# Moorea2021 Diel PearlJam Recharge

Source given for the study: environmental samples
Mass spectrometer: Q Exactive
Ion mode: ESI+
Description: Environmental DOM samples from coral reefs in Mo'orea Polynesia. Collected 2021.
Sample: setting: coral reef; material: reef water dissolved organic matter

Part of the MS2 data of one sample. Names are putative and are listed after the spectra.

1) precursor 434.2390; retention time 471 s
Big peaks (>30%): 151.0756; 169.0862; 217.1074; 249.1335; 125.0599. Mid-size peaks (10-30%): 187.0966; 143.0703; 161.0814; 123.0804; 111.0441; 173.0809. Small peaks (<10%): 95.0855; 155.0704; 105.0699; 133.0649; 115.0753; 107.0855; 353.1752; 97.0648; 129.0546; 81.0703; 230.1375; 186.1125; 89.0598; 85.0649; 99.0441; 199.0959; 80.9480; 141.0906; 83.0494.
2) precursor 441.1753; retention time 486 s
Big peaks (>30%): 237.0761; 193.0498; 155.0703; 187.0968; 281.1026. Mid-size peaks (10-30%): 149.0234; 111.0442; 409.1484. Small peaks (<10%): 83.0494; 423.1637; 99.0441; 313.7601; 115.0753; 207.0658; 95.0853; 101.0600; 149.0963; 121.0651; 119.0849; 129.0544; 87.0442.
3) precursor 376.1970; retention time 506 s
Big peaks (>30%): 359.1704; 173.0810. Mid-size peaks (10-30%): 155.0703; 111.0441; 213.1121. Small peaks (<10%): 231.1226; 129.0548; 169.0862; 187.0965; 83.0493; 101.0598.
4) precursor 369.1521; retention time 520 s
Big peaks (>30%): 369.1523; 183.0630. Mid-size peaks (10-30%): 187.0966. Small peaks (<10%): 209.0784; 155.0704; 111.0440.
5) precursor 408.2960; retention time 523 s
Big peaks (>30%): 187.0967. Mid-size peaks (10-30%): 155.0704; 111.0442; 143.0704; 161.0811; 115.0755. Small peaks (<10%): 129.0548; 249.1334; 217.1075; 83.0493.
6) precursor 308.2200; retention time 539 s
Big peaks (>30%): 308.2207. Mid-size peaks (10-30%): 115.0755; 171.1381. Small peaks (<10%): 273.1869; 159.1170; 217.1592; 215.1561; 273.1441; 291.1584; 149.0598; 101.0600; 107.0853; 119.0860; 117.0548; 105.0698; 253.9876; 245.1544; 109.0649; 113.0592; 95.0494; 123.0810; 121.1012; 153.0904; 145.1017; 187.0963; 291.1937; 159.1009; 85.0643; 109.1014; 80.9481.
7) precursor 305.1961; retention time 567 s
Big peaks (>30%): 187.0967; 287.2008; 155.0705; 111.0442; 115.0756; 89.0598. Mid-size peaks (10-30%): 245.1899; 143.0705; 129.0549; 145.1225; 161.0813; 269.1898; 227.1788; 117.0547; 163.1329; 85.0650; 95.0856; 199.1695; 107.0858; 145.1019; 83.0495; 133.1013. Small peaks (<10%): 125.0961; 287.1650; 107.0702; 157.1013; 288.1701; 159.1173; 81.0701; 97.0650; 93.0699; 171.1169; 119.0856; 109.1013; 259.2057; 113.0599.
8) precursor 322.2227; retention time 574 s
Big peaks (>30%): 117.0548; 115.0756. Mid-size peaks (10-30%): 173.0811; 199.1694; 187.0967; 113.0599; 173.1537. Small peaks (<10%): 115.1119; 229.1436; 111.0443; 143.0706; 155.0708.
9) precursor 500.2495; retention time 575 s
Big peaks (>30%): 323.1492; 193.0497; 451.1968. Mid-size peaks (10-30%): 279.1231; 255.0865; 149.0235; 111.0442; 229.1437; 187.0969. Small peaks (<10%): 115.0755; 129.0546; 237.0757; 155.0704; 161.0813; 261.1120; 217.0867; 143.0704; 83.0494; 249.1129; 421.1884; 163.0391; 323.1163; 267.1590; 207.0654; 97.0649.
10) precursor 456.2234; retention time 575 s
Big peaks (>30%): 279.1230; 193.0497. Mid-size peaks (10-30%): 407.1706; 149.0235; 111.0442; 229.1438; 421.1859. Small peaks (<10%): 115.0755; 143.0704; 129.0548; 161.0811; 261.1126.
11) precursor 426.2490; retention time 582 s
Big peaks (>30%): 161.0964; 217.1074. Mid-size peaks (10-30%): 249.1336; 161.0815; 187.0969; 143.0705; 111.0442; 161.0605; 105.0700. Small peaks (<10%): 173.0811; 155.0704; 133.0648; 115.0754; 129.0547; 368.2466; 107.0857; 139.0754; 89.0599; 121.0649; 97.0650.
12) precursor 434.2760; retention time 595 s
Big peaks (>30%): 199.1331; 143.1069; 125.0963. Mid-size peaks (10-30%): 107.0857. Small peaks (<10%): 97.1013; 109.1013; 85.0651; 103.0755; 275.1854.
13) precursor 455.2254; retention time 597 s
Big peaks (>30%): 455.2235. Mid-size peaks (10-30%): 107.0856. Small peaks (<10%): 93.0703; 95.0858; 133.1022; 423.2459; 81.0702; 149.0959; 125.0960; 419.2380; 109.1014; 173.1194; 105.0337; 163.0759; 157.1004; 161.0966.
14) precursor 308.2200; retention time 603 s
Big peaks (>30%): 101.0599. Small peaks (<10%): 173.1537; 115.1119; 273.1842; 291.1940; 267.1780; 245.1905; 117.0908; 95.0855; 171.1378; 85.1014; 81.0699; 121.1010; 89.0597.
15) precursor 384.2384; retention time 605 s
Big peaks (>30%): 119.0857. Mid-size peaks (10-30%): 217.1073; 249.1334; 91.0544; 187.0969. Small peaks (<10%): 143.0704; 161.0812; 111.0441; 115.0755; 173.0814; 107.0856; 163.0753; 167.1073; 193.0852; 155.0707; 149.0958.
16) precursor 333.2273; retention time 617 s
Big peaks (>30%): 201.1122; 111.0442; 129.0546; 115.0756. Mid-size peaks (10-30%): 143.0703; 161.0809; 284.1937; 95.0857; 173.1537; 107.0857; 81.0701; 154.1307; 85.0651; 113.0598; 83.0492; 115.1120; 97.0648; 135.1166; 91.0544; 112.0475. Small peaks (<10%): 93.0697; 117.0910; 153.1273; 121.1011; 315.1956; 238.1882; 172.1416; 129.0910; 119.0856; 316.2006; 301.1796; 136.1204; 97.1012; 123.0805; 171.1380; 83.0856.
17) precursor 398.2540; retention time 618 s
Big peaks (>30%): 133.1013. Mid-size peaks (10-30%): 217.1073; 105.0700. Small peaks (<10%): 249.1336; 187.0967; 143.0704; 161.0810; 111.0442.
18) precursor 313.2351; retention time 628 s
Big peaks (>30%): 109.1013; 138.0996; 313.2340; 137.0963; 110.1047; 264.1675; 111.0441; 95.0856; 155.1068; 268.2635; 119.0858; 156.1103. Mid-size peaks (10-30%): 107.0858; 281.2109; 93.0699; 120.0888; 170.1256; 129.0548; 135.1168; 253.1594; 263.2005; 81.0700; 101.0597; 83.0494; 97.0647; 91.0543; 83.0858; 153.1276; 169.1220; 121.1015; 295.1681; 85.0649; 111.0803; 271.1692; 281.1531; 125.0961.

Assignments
1 (434.2390): C20H36NO9+; most likely C20H32O9 as [M+NH4]+. No structure assigned.
Peak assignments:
  m/z 81.0703 C6H9+
  m/z 95.0855 C7H11+
  m/z 97.0648 C6H9O+
  m/z 105.0699 C8H9+
  m/z 107.0855 C8H11+
  m/z 111.0441 C6H7O2+
  m/z 115.0753 C6H11O2+
  m/z 123.0804 C8H11O+
  m/z 125.0599 C7H9O2+
  m/z 129.0546 C6H9O3+
  m/z 133.0649 C9H9O+
  m/z 143.0703 C7H11O3+
  m/z 151.0756 C9H11O2+
  m/z 155.0704 C8H11O3+
  m/z 161.0814 C7H13O4+
  m/z 169.0862 C9H13O3+
  m/z 173.0809 C8H13O4+
  m/z 186.1125 C9H16NO3+
  m/z 187.0966 C9H15O4+
  m/z 217.1074 C10H17O5+
  m/z 249.1335 C11H21O6+
2 (441.1753): C21H29O10+; most likely C21H28O10 as [M+H]+. No structure assigned.
Peak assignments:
  m/z 83.0494 C5H7O+
  m/z 95.0853 C7H11+
  m/z 99.0441 C5H7O2+
  m/z 101.0600 C5H9O2+
  m/z 111.0442 C6H7O2+
  m/z 115.0753 C6H11O2+
  m/z 119.0849 C9H11+
  m/z 121.0651 C8H9O+
  m/z 129.0544 C6H9O3+
  m/z 149.0234 C8H5O3+
  m/z 149.0963 C10H13O+
  m/z 155.0703 C8H11O3+
  m/z 187.0968 C9H15O4+
  m/z 193.0498 C10H9O4+
  m/z 207.0658 C11H11O4+
  m/z 237.0761 C12H13O5+
  m/z 281.1026 C14H17O6+
3 (376.1970): C17H30NO8+; most likely C17H26O8 as [M+NH4]+. No structure assigned.
Peak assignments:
  m/z 83.0493 C5H7O+
  m/z 101.0598 C5H9O2+
  m/z 111.0441 C6H7O2+
  m/z 129.0548 C6H9O3+
  m/z 155.0703 C8H11O3+
  m/z 169.0862 C9H13O3+
  m/z 173.0810 C8H13O4+
  m/z 187.0965 C9H15O4+
  m/z 213.1121 C11H17O4+
  m/z 231.1226 C11H19O5+
  m/z 359.1704 C17H27O8+ loss of NH3
4 (369.1521): C16H26NaO8+; most likely C16H26O8 as [M+Na]+. No structure assigned.
Peak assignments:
  m/z 111.0440 C6H7O2+
  m/z 155.0704 C8H11O3+
  m/z 183.0630 C7H12NaO4+
  m/z 187.0966 C9H15O4+
  m/z 209.0784 C9H14NaO4+
  m/z 369.1523 precursor
Possible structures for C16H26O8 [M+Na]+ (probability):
  COC(=O)CCCCC(=O)OCCOC(=O)CCCCC(=O)OC (in silico): 0.14
  COC(=O)CCCCC(=O)COCOC(=O)CCCCC(=O)OC: 0.06
  something else: 0.80
5 (408.2960): C20H42NO7+; most likely C20H38O7 as [M+NH4]+. No structure assigned.
Peak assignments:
  m/z 83.0493 C5H7O+
  m/z 111.0442 C6H7O2+
  m/z 115.0755 C6H11O2+
  m/z 129.0548 C6H9O3+
  m/z 143.0704 C7H11O3+
  m/z 155.0704 C8H11O3+
  m/z 161.0811 C7H13O4+
  m/z 187.0967 C9H15O4+
  m/z 217.1075 C10H17O5+
  m/z 249.1334 C11H21O6+
6 (308.2200): The ion is C16H31NNaO3+. This ion alone may not settle the call.
Peak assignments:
  m/z 85.0643 C5H9O+
  m/z 95.0494 C6H7O+
  m/z 101.0600 C5H9O2+
  m/z 105.0698 C8H9+
  m/z 107.0853 C8H11+
  m/z 109.0649 C7H9O+
  m/z 109.1014 C8H13+
  m/z 113.0592 C6H9O2+
  m/z 115.0755 C6H11O2+
  m/z 117.0548 C5H9O3+
  m/z 119.0860 C9H11+
  m/z 121.1012 C9H13+
  m/z 123.0810 C8H11O+
  m/z 145.1017 C11H13+
  m/z 153.0904 C9H13O2+
  m/z 159.1009 C8H15O3+
  m/z 159.1170 C12H15+
  m/z 171.1381 C10H19O2+
  m/z 217.1592 C15H21O+ loss of CH10NNaO2
  m/z 291.1937 C16H28NaO3+ loss of NH3
  m/z 308.2207 precursor
7 (305.1961): C15H29O6+; most likely C15H28O6 as [M+H]+. No structure assigned. Class: Fatty Acyls.
Peak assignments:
  m/z 81.0701 C6H9+
  m/z 83.0495 C5H7O+
  m/z 85.0650 C5H9O+
  m/z 89.0598 C4H9O2+
  m/z 93.0699 C7H9+
  m/z 95.0856 C7H11+
  m/z 97.0650 C6H9O+
  m/z 107.0702 C4H11O3+
  m/z 107.0858 C8H11+
  m/z 109.1013 C8H13+
  m/z 111.0442 C6H7O2+
  m/z 113.0599 C6H9O2+
  m/z 115.0756 C6H11O2+
  m/z 117.0547 C5H9O3+
  m/z 119.0856 C9H11+
  m/z 125.0961 C8H13O+
  m/z 129.0549 C6H9O3+
  m/z 133.1013 C10H13+
  m/z 143.0705 C7H11O3+
  m/z 145.1019 C11H13+
  m/z 145.1225 C8H17O2+
  m/z 155.0705 C8H11O3+
  m/z 157.1013 C12H13+
  m/z 159.1173 C12H15+
  m/z 161.0813 C7H13O4+
  m/z 163.1329 C8H19O3+
  m/z 171.1169 C13H15+
  m/z 187.0967 C9H15O4+
  m/z 199.1695 C12H23O2+
8 (322.2227): C15H32NO6+; most likely C15H28O6 as [M+NH4]+. No structure assigned.
Peak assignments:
  m/z 113.0599 C6H9O2+
  m/z 115.0756 C6H11O2+
  m/z 115.1119 C7H15O+
  m/z 117.0548 C5H9O3+
  m/z 173.0811 C8H13O4+
  m/z 173.1537 C10H21O2+
  m/z 199.1694 C12H23O2+
  m/z 229.1436 C12H21O4+ loss of C3H11NO2
9 (500.2495): C24H38NO10+; most likely C24H34O10 as [M+NH4]+. No structure assigned.
Peak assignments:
  m/z 83.0494 C5H7O+
  m/z 111.0442 C6H7O2+
  m/z 115.0755 C6H11O2+
  m/z 129.0546 C6H9O3+
  m/z 143.0704 C7H11O3+
  m/z 149.0235 C8H5O3+
  m/z 155.0704 C8H11O3+
  m/z 161.0813 C7H13O4+
  m/z 163.0391 C9H7O3+
  m/z 187.0969 C9H15O4+
  m/z 193.0497 C10H9O4+
  m/z 217.0867 C13H13O3+
  m/z 229.1437 C12H21O4+
  m/z 237.0757 C12H13O5+
  m/z 249.1129 C14H17O4+
  m/z 255.0865 C12H15O6+
  m/z 261.1120 C15H17O4+
  m/z 279.1231 C15H19O5+
  m/z 323.1492 C17H23O6+
  m/z 451.1968 C23H31O9+ loss of CH7NO
10 (456.2234): C22H34NO9+; most likely C22H30O9 as [M+NH4]+. No structure assigned.
Peak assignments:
  m/z 111.0442 C6H7O2+
  m/z 115.0755 C6H11O2+
  m/z 129.0548 C6H9O3+
  m/z 143.0704 C7H11O3+
  m/z 149.0235 C8H5O3+
  m/z 161.0811 C7H13O4+
  m/z 193.0497 C10H9O4+
  m/z 229.1438 C12H21O4+
  m/z 279.1230 C15H19O5+
  m/z 407.1706 C21H27O8+ loss of CH7NO
  m/z 421.1859 C22H29O8+ loss of H2O + NH3
11 (426.2490): C22H36NO7+; most likely C22H32O7 as [M+NH4]+. No structure assigned.
Peak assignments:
  m/z 105.0700 C8H9+
  m/z 111.0442 C6H7O2+
  m/z 115.0754 C6H11O2+
  m/z 129.0547 C6H9O3+
  m/z 133.0648 C9H9O+
  m/z 143.0705 C7H11O3+
  m/z 155.0704 C8H11O3+
  m/z 161.0605 C10H9O2+
  m/z 161.0815 C7H13O4+
  m/z 161.0964 C11H13O+
  m/z 173.0811 C8H13O4+
  m/z 187.0969 C9H15O4+
  m/z 217.1074 C10H17O5+
  m/z 249.1336 C11H21O6+
12 (434.2760): C21H40NO8+; most likely C21H36O8 as [M+NH4]+. No structure assigned.
Peak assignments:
  m/z 85.0651 C5H9O+
  m/z 97.1013 C7H13+
  m/z 103.0755 C5H11O2+
  m/z 107.0857 C8H11+
  m/z 109.1013 C8H13+
  m/z 125.0963 C8H13O+
  m/z 143.1069 C8H15O2+
  m/z 199.1331 C11H19O3+
13 (455.2254): C21H36NaO9+; most likely C21H36O9 as [M+Na]+. No structure assigned. Class: Carboxylic acids and derivatives. This ion alone may not settle the call.
Peak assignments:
  m/z 81.0702 C6H9+
  m/z 93.0703 C7H9+
  m/z 95.0858 C7H11+
  m/z 105.0337 C7H5O+
  m/z 107.0856 C8H11+
  m/z 109.1014 C8H13+
  m/z 125.0960 C8H13O+
  m/z 133.1022 C10H13+
  m/z 149.0959 C10H13O+
  m/z 157.1004 C12H13+
  m/z 161.0966 C11H13O+
  m/z 163.0759 C10H11O2+
  m/z 455.2235 precursor
14 (308.2200): The ion is C16H31NNaO3+. This ion alone may not settle the call.
Peak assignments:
  m/z 101.0599 C5H9O2+
  m/z 115.1119 C7H15O+
  m/z 173.1537 C10H21O2+
  m/z 291.1940 C16H28NaO3+ loss of NH3
15 (384.2384): C20H34NO6+; most likely C20H30O6 as [M+NH4]+. No structure assigned. Class: Benzene and substituted derivatives.
Peak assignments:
  m/z 91.0544 C7H7+
  m/z 107.0856 C8H11+
  m/z 111.0441 C6H7O2+
  m/z 115.0755 C6H11O2+
  m/z 119.0857 C9H11+
  m/z 143.0704 C7H11O3+
  m/z 161.0812 C7H13O4+
  m/z 173.0814 C8H13O4+
  m/z 187.0969 C9H15O4+
  m/z 217.1073 C10H17O5+
  m/z 249.1334 C11H21O6+
16 (333.2273): C17H33O6+; most likely C17H32O6 as [M+H]+. No structure assigned.
Peak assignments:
  m/z 81.0701 C6H9+
  m/z 83.0492 C5H7O+
  m/z 83.0856 C6H11+
  m/z 85.0651 C5H9O+
  m/z 91.0544 C7H7+
  m/z 93.0697 C7H9+
  m/z 95.0857 C7H11+
  m/z 97.0648 C6H9O+
  m/z 97.1012 C7H13+
  m/z 107.0857 C8H11+
  m/z 111.0442 C6H7O2+
  m/z 113.0598 C6H9O2+
  m/z 115.0756 C6H11O2+
  m/z 115.1120 C7H15O+
  m/z 117.0910 C6H13O2+
  m/z 119.0856 C9H11+
  m/z 121.1011 C9H13+
  m/z 123.0805 C8H11O+
  m/z 129.0546 C6H9O3+
  m/z 129.0910 C7H13O2+
  m/z 135.1166 C10H15+
  m/z 143.0703 C7H11O3+
  m/z 153.1273 C10H17O+
  m/z 161.0809 C7H13O4+
  m/z 171.1380 C10H19O2+
  m/z 173.1537 C10H21O2+
  m/z 201.1122 C10H17O4+
17 (398.2540): The ion is C21H36NO6+.
Peak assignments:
  m/z 105.0700 C8H9+
  m/z 111.0442 C6H7O2+
  m/z 133.1013 C10H13+
  m/z 143.0704 C7H11O3+
  m/z 161.0810 C7H13O4+
  m/z 187.0967 C9H15O4+
  m/z 217.1073 C10H17O5+
  m/z 249.1336 C11H21O6+
18 (313.2351): C16H34NaO4+; most likely C16H34O4 as [M+Na]+. No structure assigned. Class: Organooxygen compounds. This ion alone may not settle the call.
Peak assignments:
  m/z 81.0700 C6H9+
  m/z 83.0494 C5H7O+
  m/z 83.0858 C6H11+
  m/z 85.0649 C5H9O+
  m/z 91.0543 C7H7+
  m/z 93.0699 C7H9+
  m/z 95.0856 C7H11+
  m/z 97.0647 C6H9O+
  m/z 101.0597 C5H9O2+
  m/z 107.0858 C8H11+
  m/z 109.1013 C8H13+
  m/z 111.0803 C7H11O+
  m/z 119.0858 C9H11+
  m/z 121.1015 C9H13+
  m/z 125.0961 C8H13O+
  m/z 135.1168 C10H15+
  m/z 137.0963 C9H13O+
  m/z 153.1276 C10H17O+
  m/z 155.1068 C9H15O2+
  m/z 169.1220 C10H17O2+
  m/z 313.2340 precursor
